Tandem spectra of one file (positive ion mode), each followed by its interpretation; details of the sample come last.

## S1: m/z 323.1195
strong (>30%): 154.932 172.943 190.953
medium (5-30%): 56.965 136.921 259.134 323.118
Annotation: Not annotated. Elutes at 338 s.

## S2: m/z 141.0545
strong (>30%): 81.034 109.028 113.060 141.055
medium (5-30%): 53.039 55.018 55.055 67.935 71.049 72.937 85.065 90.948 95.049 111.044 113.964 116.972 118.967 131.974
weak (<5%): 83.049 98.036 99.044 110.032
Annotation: Ion formula C7H9O3+; adduct and structure open. Elutes at 339 s.
Fragment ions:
141.055 C7H9O3+ (precursor)
113.060 C6H9O2+ loss of CO
111.044 C6H7O2+ loss of CH2O
109.028 C6H5O2+ loss of CH4O
95.049 C6H7O+ loss of CH2O2
85.065 C5H9O+ loss of C2O2
81.034 C5H5O+ loss of C2H4O2
71.049 C4H7O+ loss of C3H2O2
55.055 C4H7+ loss of C3H2O3
55.018 C3H3O+ loss of C4H6O2
53.039 C4H5+ loss of C3H4O3

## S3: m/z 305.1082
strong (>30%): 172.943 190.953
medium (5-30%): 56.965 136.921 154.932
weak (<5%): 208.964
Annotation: Not annotated. Elutes at 338 s.

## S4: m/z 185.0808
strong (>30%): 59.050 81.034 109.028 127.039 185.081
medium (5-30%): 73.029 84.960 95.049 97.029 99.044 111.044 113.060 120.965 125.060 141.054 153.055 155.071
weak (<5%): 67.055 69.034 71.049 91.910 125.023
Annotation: Ion formula C9H13O4+; adduct and structure open. Elutes at 340 s.
Fragment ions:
185.081 C9H13O4+ (precursor)
155.071 C8H11O3+ loss of CH2O
153.055 C8H9O3+ loss of CH4O
141.054 C7H9O3+ loss of C2H4O
127.039 C6H7O3+ loss of C3H6O
125.060 C7H9O2+ loss of C2H4O2
125.023 C6H5O3+ loss of C3H8O
113.060 C6H9O2+ loss of C3H4O2
111.044 C6H7O2+ loss of C3H6O2
109.028 C6H5O2+ loss of C3H8O2
99.044 C5H7O2+ loss of C4H6O2
97.029 C5H5O2+ loss of C4H8O2
95.049 C6H7O+ loss of C3H6O3
81.034 C5H5O+
73.029 C3H5O2+
71.049 C4H7O+
69.034 C4H5O+
67.055 C5H7+
59.050 C3H7O+

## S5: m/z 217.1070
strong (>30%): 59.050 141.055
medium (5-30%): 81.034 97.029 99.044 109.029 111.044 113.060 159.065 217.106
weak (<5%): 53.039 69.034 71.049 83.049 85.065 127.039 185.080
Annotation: Ion formula C10H17O5+; adduct and structure open. Elutes at 335 s.
Fragment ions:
217.106 C10H17O5+ (precursor)
159.065 C7H11O4+ loss of C3H6O
141.055 C7H9O3+ loss of C3H8O2
113.060 C6H9O2+
111.044 C6H7O2+
109.029 C6H5O2+
99.044 C5H7O2+
97.029 C5H5O2+
81.034 C5H5O+
59.050 C3H7O+
53.039 C4H5+

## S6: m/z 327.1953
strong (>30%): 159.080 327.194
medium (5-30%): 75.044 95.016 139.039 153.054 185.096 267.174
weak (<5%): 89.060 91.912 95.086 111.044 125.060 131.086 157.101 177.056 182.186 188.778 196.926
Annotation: Tentative composition C21H27O3+. Elutes at 323 s.
Fragment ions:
327.194 C21H27O3+ (precursor)
267.174 C19H23O+ loss of C2H4O2
185.096 C13H13O+
159.080 C11H11O+
157.101 C12H13+
153.054 C8H9O3+
139.039 C7H7O3+
131.086 C10H11+
111.044 C6H7O2+
95.086 C7H11+
75.044 C3H7O2+

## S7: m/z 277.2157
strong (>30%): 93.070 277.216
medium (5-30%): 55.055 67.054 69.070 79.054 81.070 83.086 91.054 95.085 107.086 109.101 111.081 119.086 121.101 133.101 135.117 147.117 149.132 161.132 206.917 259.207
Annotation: Ion formula C18H29O2+; adduct and structure open. Class: Fatty Acyls. Elutes at 338 s.
Fragment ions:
277.216 C18H29O2+ (precursor)
259.207 C18H27O+ loss of H2O
161.132 C12H17+
149.132 C11H17+
147.117 C11H15+
135.117 C10H15+
133.101 C10H13+
121.101 C9H13+
119.086 C9H11+
111.081 C7H11O+
109.101 C8H13+
107.086 C8H11+
95.085 C7H11+
93.070 C7H9+
91.054 C7H7+
83.086 C6H11+
81.070 C6H9+
79.054 C6H7+
69.070 C5H9+
67.054 C5H7+
55.055 C4H7+

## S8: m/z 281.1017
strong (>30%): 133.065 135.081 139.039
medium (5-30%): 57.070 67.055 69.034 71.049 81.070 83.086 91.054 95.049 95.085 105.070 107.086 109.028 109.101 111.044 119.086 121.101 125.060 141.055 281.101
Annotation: Tentative composition C14H17O6+. This ion alone may not settle the call. Elutes at 347 s.
Fragment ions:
281.101 C14H17O6+ (precursor)
141.055 C7H9O3+
139.039 C7H7O3+
135.081 C9H11O+
133.065 C9H9O+
125.060 C7H9O2+
121.101 C9H13+
119.086 C9H11+
111.044 C6H7O2+
109.101 C8H13+
109.028 C6H5O2+
107.086 C8H11+
105.070 C8H9+
95.085 C7H11+
95.049 C6H7O+
91.054 C7H7+
83.086 C6H11+
81.070 C6H9+
71.049 C4H7O+
69.034 C4H5O+
67.055 C5H7+
57.070 C4H9+

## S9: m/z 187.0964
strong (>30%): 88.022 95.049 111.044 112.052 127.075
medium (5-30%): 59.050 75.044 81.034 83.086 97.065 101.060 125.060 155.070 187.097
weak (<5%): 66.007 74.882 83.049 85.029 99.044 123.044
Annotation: Ion formula C9H15O4+; adduct and structure open. Elutes at 320 s.
Fragment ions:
187.097 C9H15O4+ (precursor)
155.070 C8H11O3+ loss of CH4O
127.075 C7H11O2+ loss of C2H4O2
125.060 C7H9O2+ loss of C2H6O2
123.044 C7H7O2+ loss of C2H8O2
111.044 C6H7O2+ loss of C3H8O2
101.060 C5H9O2+ loss of C4H6O2
97.065 C6H9O+ loss of C3H6O3
95.049 C6H7O+ loss of C3H8O3
85.029 C4H5O2+
83.086 C6H11+
83.049 C5H7O+
81.034 C5H5O+
75.044 C3H7O2+
59.050 C3H7O+

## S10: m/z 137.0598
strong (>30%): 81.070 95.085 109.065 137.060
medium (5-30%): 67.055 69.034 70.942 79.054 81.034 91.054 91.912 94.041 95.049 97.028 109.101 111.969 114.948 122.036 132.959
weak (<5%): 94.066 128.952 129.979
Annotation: Ion formula C8H9O2+; adduct and structure open. Elutes at 312 s.
Fragment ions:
137.060 C8H9O2+ (precursor)
122.036 C7H6O2+•
109.065 C7H9O+ loss of CO
97.028 C5H5O2+ loss of C3H4
95.049 C6H7O+ loss of C2H2O
94.041 C6H6O+•
91.054 C7H7+ loss of CH2O2
81.070 C6H9+ loss of C2O2
81.034 C5H5O+ loss of C3H4O
79.054 C6H7+ loss of C2H2O2
69.034 C4H5O+ loss of C4H4O
67.055 C5H7+ loss of C3H2O2

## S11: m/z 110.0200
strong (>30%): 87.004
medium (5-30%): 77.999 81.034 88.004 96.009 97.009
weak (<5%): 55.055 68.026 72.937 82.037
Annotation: Unassigned. Elutes at 347 s.

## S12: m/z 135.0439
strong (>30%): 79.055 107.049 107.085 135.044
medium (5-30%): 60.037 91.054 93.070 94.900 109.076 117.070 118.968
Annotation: Ion formula C8H7O2+; adduct and structure open. Possibly formed in the source. Elutes at 322 s.
Fragment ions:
135.044 C8H7O2+ (precursor)
107.049 C7H7O+ loss of CO
91.054 C7H7+ loss of CO2
79.055 C6H7+ loss of C2O2

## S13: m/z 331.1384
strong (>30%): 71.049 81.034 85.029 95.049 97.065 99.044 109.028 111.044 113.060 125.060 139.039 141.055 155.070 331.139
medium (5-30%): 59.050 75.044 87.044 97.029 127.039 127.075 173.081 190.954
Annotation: Tentative composition C15H23O8+. Elutes at 320 s.
Fragment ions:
331.139 C15H23O8+ (precursor)
173.081 C8H13O4+
155.070 C8H11O3+
141.055 C7H9O3+
139.039 C7H7O3+
127.075 C7H11O2+
127.039 C6H7O3+
125.060 C7H9O2+
113.060 C6H9O2+
111.044 C6H7O2+
109.028 C6H5O2+
99.044 C5H7O2+
97.065 C6H9O+
97.029 C5H5O2+
95.049 C6H7O+
87.044 C4H7O2+
85.029 C4H5O2+
81.034 C5H5O+
75.044 C3H7O2+
71.049 C4H7O+
59.050 C3H7O+

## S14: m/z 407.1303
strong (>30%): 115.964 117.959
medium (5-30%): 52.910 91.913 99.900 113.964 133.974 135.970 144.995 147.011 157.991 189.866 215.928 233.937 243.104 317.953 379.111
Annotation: Unknown. Elutes at 338 s.

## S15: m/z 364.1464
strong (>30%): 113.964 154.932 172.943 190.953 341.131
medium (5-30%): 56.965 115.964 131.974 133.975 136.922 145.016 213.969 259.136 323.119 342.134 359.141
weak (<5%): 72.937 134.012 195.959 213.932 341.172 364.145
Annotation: No annotation. Elutes at 336 s.

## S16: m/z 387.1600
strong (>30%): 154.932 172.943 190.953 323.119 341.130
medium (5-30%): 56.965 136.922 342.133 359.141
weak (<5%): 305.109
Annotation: Unassigned. Elutes at 334 s.

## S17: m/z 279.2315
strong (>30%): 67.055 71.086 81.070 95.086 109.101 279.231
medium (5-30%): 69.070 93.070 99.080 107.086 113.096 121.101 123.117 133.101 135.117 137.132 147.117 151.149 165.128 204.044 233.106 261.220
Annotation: Ion formula C18H31O2+; adduct and structure open. Elutes at 325 s.
Fragment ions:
279.231 C18H31O2+ (precursor)
261.220 C18H29O+ loss of H2O
165.128 C11H17O+
151.149 C11H19+
147.117 C11H15+
137.132 C10H17+
135.117 C10H15+
133.101 C10H13+
123.117 C9H15+
121.101 C9H13+
113.096 C7H13O+
109.101 C8H13+
107.086 C8H11+
99.080 C6H11O+
95.086 C7H11+
93.070 C7H9+
81.070 C6H9+
71.086 C5H11+
69.070 C5H9+
67.055 C5H7+

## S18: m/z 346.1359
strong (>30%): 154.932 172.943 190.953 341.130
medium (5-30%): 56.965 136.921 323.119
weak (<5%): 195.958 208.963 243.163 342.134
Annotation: No annotation. Elutes at 336 s.

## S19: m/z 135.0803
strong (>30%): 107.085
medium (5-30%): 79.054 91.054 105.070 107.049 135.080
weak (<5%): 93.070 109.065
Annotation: Ion formula C9H11O+; adduct and structure open. Elutes at 331 s.
Fragment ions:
135.080 C9H11O+ (precursor)
109.065 C7H9O+ loss of C2H2
107.085 C8H11+ loss of CO
107.049 C7H7O+ loss of C2H4
105.070 C8H9+ loss of CH2O
91.054 C7H7+ loss of C2H4O
79.054 C6H7+ loss of C3H4O

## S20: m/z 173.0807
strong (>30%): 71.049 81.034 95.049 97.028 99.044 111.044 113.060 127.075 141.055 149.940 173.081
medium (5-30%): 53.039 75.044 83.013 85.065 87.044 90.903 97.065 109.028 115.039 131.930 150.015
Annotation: Ion formula C8H13O4+; adduct and structure open. Elutes at 317 s.
Fragment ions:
173.081 C8H13O4+ (precursor)
141.055 C7H9O3+ loss of CH4O
127.075 C7H11O2+ loss of CH2O2
115.039 C5H7O3+ loss of C3H6O
113.060 C6H9O2+ loss of C2H4O2
111.044 C6H7O2+ loss of C2H6O2
109.028 C6H5O2+ loss of C2H8O2
99.044 C5H7O2+ loss of C3H6O2
97.065 C6H9O+ loss of C2H4O3
97.028 C5H5O2+ loss of C3H8O2
95.049 C6H7O+ loss of C2H6O3
87.044 C4H7O2+ loss of C4H6O2
85.065 C5H9O+ loss of C3H4O3
83.013 C4H3O2+ loss of C4H10O2
81.034 C5H5O+ loss of C3H8O3
75.044 C3H7O2+ loss of C5H6O2
71.049 C4H7O+
53.039 C4H5+

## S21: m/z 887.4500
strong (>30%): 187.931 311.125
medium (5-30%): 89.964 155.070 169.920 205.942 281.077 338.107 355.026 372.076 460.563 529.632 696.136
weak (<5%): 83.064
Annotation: Unassigned. Elutes at 340 s.

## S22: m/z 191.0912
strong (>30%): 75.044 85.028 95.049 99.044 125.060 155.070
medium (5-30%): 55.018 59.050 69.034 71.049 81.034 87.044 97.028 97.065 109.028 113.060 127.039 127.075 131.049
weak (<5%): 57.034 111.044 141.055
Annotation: Ion formula C8H15O5+; adduct and structure open. Elutes at 322 s.
Chance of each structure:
2,3-dimethoxy-6,8-dioxabicyclo[3.2.1]octan-4-ol, COC1C2COC(O2)C(O)C1OC as [M+H]+, p=0.10
COCC1OC(O)C(OC)C(O)C1O as [M+H-H2O]+, p=0.09
not listed, p=0.81
Fragment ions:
155.070 C8H11O3+ loss of 2 H2O
141.055 C7H9O3+ loss of CH6O2
127.075 C7H11O2+ loss of CH2O2 + H2O
127.039 C6H7O3+ loss of C2H8O2
125.060 C7H9O2+ loss of CH6O3
113.060 C6H9O2+ loss of C2H6O3
109.028 C6H5O2+ loss of C2H10O3
99.044 C5H7O2+ loss of C3H8O3
97.065 C6H9O+ loss of C2H6O4
97.028 C5H5O2+ loss of C3H10O3
95.049 C6H7O+ loss of C2H8O4
87.044 C4H7O2+
85.028 C4H5O2+
81.034 C5H5O+
75.044 C3H7O2+
71.049 C4H7O+
69.034 C4H5O+
59.050 C3H7O+
55.018 C3H3O+

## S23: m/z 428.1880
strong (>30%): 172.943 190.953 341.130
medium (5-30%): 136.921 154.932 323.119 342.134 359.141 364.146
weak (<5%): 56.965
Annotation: Unassigned. Elutes at 339 s.

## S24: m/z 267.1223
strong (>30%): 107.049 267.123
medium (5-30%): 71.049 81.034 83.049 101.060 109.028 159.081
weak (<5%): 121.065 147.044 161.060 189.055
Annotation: Level 3: related to the [M+H-H2O]+ ion of Phomopsolid B, CC=C(C)C(=O)OC1C=CC(=O)OC1C=CC(O)C(C)O, with -C (-12.0000 Da). Ion formula C14H19O5+. Treat the relationship as a lead only. Elutes at 318 s.
Fragment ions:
267.123 C14H19O5+ (precursor)
161.060 C10H9O2+
121.065 C8H9O+
107.049 C7H7O+
101.060 C5H9O2+
83.049 C5H7O+
71.049 C4H7O+

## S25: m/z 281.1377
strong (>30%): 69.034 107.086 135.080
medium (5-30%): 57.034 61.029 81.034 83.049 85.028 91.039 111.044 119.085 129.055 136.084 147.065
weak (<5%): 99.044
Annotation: Ion formula C15H21O5+; adduct and structure open. Elutes at 333 s.
Chance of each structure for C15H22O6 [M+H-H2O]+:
Cc1ccc(C2OC(CO)C(O)C(C(O)CO)O2)cc1C, p=0.27
Cc1ccc(C2OCC(O)C(C(O)C(O)CO)O2)cc1C, p=0.09
Cc1ccc(C2OCC(O)C(C(O)C(O)CO)O2)c(C)c1, p=0.07
not listed, p=0.57
Fragment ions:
147.065 C6H11O4+
135.080 C9H11O+
129.055 C6H9O3+
119.085 C9H11+
111.044 C6H7O2+
107.086 C8H11+
99.044 C5H7O2+
91.039 C3H7O3+
85.028 C4H5O2+
83.049 C5H7O+
81.034 C5H5O+
69.034 C4H5O+
61.029 C2H5O2+
57.034 C3H5O+

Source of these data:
Source: Homo sapiens
MS platform: Q Exactive
Preparation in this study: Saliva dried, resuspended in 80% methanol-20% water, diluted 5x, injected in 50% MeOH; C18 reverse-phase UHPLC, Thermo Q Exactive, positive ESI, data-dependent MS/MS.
Extract: 80% methanol
Time: 10:00 h
Material: saliva
Dataset: SEED - Saliva Dataset
